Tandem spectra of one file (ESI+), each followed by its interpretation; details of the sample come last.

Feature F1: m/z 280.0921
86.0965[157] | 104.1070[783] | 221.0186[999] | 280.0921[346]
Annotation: Best structure, with high confidence: Glycero-3-phosphocholine, C[N+](C)(C)CCOP(=O)([O-])OCC(O)CO (C8H20NO6P, [M+Na]+). Likely class: Glycerophospholipids. Estimated probability 0.98. Elutes at 0.3 min.
Possible structures for C8H20NO6P [M+Na]+ (probability): Glycero-3-phosphocholine, C[N+](C)(C)CCOP(=O)([O-])OCC(O)CO (98%) | none of these (2%)
Assigned peaks: 86.0965 C5H12N+ | 104.1070 C5H14NO+ choline | 221.0186 C5H11NaO6P+ from *CCOP(=O)([O-])OCC(O)CO | 280.0921 precursor

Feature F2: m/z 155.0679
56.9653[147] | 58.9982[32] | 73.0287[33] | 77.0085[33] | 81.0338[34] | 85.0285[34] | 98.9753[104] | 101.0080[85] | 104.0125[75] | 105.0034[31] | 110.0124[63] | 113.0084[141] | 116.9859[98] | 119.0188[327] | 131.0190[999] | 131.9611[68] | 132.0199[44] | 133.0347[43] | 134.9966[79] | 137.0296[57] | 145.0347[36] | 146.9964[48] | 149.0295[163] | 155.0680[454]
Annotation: No annotation. Elutes at 0.3 min.

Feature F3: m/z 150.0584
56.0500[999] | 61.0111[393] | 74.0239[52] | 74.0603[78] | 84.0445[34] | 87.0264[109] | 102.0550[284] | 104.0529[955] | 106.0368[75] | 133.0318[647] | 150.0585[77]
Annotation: Methionine, C5H11NO2S, [M+H]+, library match (level 2). SMILES CSCCC(N)C(=O)O. (Carboxylic acids and derivatives). Elutes at 0.4 min.
Assigned peaks: 56.0500 C3H6N+ (C2H6O2S lost) | 61.0111 C2H5S+ (C3H7NO2 lost) | 74.0239 C2H4NO2+ (C3H8S lost) | 74.0603 C3H8NO+ (C2H4OS lost) | 84.0445 C4H6NO+ (CH6OS lost) | 87.0264 C4H7S+ (CH5NO2 lost) | 102.0550 C4H8NO2+ (CH4S lost) | 104.0529 C4H10NS+ (CH2O2 lost) | 133.0318 C5H9O2S+ (NH3 lost) | 150.0585 precursor

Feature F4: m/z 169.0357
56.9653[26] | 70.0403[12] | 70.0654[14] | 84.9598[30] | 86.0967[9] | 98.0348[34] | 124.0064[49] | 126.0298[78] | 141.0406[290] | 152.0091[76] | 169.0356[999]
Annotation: Level 3: C5H4N4O3 | [M+H]+ | Uric acid or isomer | c12[nH]c(=O)[nH]c(=O)c1[nH]c(=O)[nH]2. Belongs to Imidazopyrimidines. Elutes at 0.4 min.
Assigned peaks: 98.0348 C3H4N3O+ (C2HNO2 lost) | 126.0298 C4H4N3O2+ (HNCO lost) | 141.0406 C4H5N4O2+ (CO lost) | 169.0356 precursor

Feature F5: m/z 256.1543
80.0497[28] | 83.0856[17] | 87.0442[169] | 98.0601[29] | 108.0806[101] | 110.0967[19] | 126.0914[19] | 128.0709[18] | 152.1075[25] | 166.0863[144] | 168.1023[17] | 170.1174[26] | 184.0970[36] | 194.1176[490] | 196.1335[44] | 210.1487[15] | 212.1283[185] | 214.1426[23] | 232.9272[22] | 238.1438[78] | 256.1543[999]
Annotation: The ion is C13H22NO4+. Estimated probability 0.98. Elutes at 0.4 min.
Assigned peaks: 80.0497 C5H6N+ | 87.0442 C4H7O2+ | 98.0601 C5H8NO+ | 108.0806 C7H10N+ | 152.1075 C9H14NO+ | 166.0863 C9H12NO2+ (C4H10O2 lost) | 170.1174 C9H16NO2+ (C4H6O2 lost) | 184.0970 C9H14NO3+ (C4H8O lost) | 194.1176 C11H16NO2+ (C2H6O2 lost) | 196.1335 C11H18NO2+ (C2H4O2 lost) | 212.1283 C11H18NO3+ (C2H4O lost) | 238.1438 C13H20NO3+ (H2O lost) | 256.1543 precursor

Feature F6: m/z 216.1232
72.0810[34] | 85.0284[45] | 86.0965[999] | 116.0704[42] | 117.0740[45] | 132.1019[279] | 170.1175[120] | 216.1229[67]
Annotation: Likely formula C10H17NO4 ([M+H]+, ion C10H18NO4+). Likely class: Carboxylic acids and derivatives. Estimated probability 0.97. Elutes at 0.5 min.
Possible structures for C10H17NO4 [M+H]+ (probability): 4-methyl-2-(4-oxobutanoylamino)pentanoic acid, CC(C)CC(NC(=O)CCC=O)C(=O)O (26%) | CCC(C)C(NC(=O)CCC=O)C(=O)O (in silico) (11%) | none of these (63%)
Assigned peaks: 85.0284 C4H5O2+ | 86.0965 C5H12N+ | 116.0704 C5H10NO2+ | 132.1019 C6H14NO2+ (C4H4O2 lost) | 170.1175 C9H16NO2+ (CH2O2 lost) | 216.1229 precursor

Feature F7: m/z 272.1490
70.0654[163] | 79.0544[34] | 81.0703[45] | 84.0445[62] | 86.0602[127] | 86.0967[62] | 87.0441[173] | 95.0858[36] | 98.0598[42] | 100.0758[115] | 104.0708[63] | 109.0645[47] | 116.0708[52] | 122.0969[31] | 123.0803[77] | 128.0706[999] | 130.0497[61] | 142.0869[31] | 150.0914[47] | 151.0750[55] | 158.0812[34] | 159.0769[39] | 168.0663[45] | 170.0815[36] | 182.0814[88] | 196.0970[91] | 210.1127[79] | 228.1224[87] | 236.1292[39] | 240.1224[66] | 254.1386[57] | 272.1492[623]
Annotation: The ion is C13H22NO5+. Estimated probability 0.91. Elutes at 0.5 min.
Assigned peaks: 70.0654 C4H8N+ | 81.0703 C6H9+ | 84.0445 C4H6NO+ | 86.0602 C4H8NO+ | 86.0967 C5H12N+ | 87.0441 C4H7O2+ | 98.0598 C5H8NO+ | 100.0758 C5H10NO+ | 104.0708 C4H10NO2+ | 109.0645 C7H9O+ | 116.0708 C5H10NO2+ | 123.0803 C8H11O+ | 128.0706 C6H10NO2+ | 130.0497 C5H8NO3+ | 150.0914 C9H12NO+ | 151.0750 C9H11O2+ | 168.0663 C8H10NO3+ | 182.0814 C9H12NO3+ (C4H10O2 lost) | 196.0970 C10H14NO3+ (C3H8O2 lost) | 210.1127 C11H16NO3+ (C2H6O2 lost) | 228.1224 C11H18NO4+ (C2H4O lost) | 240.1224 C12H18NO4+ (CH4O lost) | 254.1386 C13H20NO4+ (H2O lost) | 272.1492 precursor

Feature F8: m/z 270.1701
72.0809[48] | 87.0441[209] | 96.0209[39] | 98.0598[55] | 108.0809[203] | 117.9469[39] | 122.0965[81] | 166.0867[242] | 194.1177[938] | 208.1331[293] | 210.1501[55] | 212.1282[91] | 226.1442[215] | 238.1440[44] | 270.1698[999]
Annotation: The ion is C14H24NO4+. Estimated probability 0.99. Elutes at 0.5 min.
Assigned peaks: 72.0809 C4H10N+ | 87.0441 C4H7O2+ | 98.0598 C5H8NO+ | 108.0809 C7H10N+ | 122.0965 C8H12N+ | 166.0867 C9H12NO2+ | 194.1177 C11H16NO2+ (C3H8O2 lost) | 208.1331 C12H18NO2+ (C2H6O2 lost) | 212.1282 C11H18NO3+ (C3H6O lost) | 226.1442 C12H20NO3+ (C2H4O lost) | 238.1440 C13H20NO3+ (CH4O lost) | 270.1698 precursor

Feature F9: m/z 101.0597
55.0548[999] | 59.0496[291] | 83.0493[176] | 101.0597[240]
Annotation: The ion is C5H9O2+. Likely class: Lactones. May be an in-source fragment. Estimated probability 1.00. Elutes at 0.6 min.
Assigned peaks: 55.0548 C4H7+ (CH2O2 lost) | 59.0496 C3H7O+ (C2H2O lost) | 83.0493 C5H7O+ (H2O lost) | 101.0597 precursor

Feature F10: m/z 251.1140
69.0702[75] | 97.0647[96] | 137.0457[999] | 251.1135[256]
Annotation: Likely formula C11H14N4O3 ([M+H]+, ion C11H15N4O3+). Estimated probability 0.95. Elutes at 0.6 min.
Possible structures for C11H14N4O3 [M+H]+ (probability): O=C(O)CCCCCn1cnc2c(=O)[nH]cnc21 (in silico) (18%) | Aristeromycin M, CC1CC(n2cnc3c(=O)[nH]cnc32)C(O)C1O (6%) | none of these (76%)
Assigned peaks: 69.0702 C5H9+ | 97.0647 C6H9O+ | 137.0457 C5H5N4O+ | 251.1135 precursor

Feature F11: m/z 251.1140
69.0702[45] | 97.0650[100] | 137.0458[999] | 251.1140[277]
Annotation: Likely formula C11H14N4O3 ([M+H]+, ion C11H15N4O3+). Estimated probability 0.94. Elutes at 1.0 min.
Possible structures for C11H14N4O3 [M+H]+ (probability): O=C(O)CCCCCn1cnc2c(=O)[nH]cnc21 (in silico) (18%) | Aristeromycin M, CC1CC(n2cnc3c(=O)[nH]cnc32)C(O)C1O (6%) | none of these (76%)
Assigned peaks: 69.0702 C5H9+ | 97.0650 C6H9O+ | 137.0458 C5H5N4O+ | 251.1140 precursor

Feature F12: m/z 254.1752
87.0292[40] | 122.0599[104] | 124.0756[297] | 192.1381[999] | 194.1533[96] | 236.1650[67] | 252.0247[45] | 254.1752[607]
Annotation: Likely formula C14H23NO3 ([M+H]+, ion C14H24NO3+). Estimated probability 0.86. Elutes at 1.2 min.
Assigned peaks: 122.0599 C7H8NO+ | 124.0756 C7H10NO+ | 192.1381 C12H18NO+ (C2H6O2 lost) | 194.1533 C12H20NO+ (C2H4O2 lost) | 236.1650 C14H22NO2+ (H2O lost) | 254.1752 precursor

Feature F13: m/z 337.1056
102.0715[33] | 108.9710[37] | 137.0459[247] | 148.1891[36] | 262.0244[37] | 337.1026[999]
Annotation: Unknown. Elutes at 2.4 min.

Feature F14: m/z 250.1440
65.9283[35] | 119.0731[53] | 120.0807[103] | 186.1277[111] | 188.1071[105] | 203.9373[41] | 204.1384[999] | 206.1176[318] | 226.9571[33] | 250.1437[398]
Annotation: The ion is C14H20NO3+. Likely class: Carboxylic acids and derivatives. Estimated probability 0.99. Elutes at 2.4 min.
Assigned peaks: 120.0807 C8H10N+ | 186.1277 C13H16N+ (CH2O2 + H2O lost) | 188.1071 C12H14NO+ (C2H6O2 lost) | 204.1384 C13H18NO+ (CH2O2 lost) | 206.1176 C12H16NO2+ (C2H4O lost) | 250.1437 precursor

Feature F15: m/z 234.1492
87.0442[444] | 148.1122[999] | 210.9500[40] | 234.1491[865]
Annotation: The ion is C14H20NO2+. Estimated probability 0.97. Elutes at 2.5 min.
Assigned peaks: 87.0442 C4H7O2+ | 148.1122 C10H14N+ (C4H6O2 lost) | 234.1491 precursor

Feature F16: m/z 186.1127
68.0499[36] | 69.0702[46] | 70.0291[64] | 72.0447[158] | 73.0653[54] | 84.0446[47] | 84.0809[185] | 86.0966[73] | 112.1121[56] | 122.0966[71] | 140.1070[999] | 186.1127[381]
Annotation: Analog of 2-methyl-2-(piperidin-1-yl)propanoic acid (CC(C)(C(=O)O)N1CCCCC1); mass difference +13.9793, +O -H2. Likely C9H15NO3, observed as [M+H]+. Most simply CH2 oxidized to a carbonyl, position undetermined. Treat the relationship as a lead only. Elutes at 2.6 min.
Assigned peaks: 69.0702 C5H9+ | 70.0291 C3H4NO+ | 72.0447 C3H6NO+ | 84.0446 C4H6NO+ | 84.0809 C5H10N+ | 86.0966 C5H12N+ | 140.1070 C8H14NO+ (CH2O2 lost) | 186.1127 precursor

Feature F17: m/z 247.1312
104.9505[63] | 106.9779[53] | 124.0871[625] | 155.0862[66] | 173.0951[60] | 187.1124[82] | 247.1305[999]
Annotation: Unassigned. Elutes at 2.7 min.

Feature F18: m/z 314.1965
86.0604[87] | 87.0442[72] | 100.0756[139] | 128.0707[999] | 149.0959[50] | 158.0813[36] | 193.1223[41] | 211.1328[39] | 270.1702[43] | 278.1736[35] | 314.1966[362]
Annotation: Best ion formula, uncertain: C16H28NO5+. Estimated probability 0.86. Elutes at 2.7 min.
Assigned peaks: 86.0604 C4H8NO+ | 87.0442 C4H7O2+ | 100.0756 C5H10NO+ | 128.0707 C6H10NO2+ | 149.0959 C10H13O+ | 193.1223 C12H17O2+ | 270.1702 C14H24NO4+ (C2H4O lost) | 314.1966 precursor

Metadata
Source given for the study: environmental samples
Acquired on: Q Exactive
Method: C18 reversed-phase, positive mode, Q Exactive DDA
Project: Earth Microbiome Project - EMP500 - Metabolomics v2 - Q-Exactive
